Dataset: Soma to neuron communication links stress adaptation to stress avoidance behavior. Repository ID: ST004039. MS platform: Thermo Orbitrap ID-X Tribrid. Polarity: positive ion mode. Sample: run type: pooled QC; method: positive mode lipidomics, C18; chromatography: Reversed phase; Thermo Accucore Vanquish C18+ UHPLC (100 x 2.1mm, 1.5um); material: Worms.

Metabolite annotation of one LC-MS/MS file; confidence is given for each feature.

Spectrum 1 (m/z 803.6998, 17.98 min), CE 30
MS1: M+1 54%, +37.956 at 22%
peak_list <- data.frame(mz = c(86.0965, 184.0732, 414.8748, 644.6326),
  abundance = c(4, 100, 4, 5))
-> Lipid SM 41:0;O2 (C46H95N2O6P, [M+H]+); chains and positions are not fixed.
Peak assignments: 644.6326: C43H82NO2+; 184.0732: C5H15NO4P+; 86.0965: C5H12N+

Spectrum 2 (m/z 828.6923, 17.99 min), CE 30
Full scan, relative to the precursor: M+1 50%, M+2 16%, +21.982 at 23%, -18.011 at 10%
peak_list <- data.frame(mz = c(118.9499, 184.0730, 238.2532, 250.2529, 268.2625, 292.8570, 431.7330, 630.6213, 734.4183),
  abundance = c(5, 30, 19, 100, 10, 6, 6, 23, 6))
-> Lipid HexCer 42:1;O3 (C48H93NO9, [M+H]+); chains and positions are not fixed.
Peak assignments: 268.2625: C17H34NO+; 250.2529: C17H32N+; 238.2532: C16H32N+; 184.0730: C9H12O4+•

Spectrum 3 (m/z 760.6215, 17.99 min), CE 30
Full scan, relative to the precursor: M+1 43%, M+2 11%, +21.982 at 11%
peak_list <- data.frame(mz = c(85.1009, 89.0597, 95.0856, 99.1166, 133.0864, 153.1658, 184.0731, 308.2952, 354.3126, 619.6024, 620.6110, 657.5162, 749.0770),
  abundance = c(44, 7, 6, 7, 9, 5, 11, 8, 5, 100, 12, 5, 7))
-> Composition C43H87NO7P+; not identified further. Likely class: Glycerophospholipids.
Peak assignments: 619.6024: C41H79O3+; 308.2952: C20H38NO+; 184.0731: C5H15NO4P+; 99.1166: C7H15+; 95.0856: C7H11+; 85.1009: C6H13+
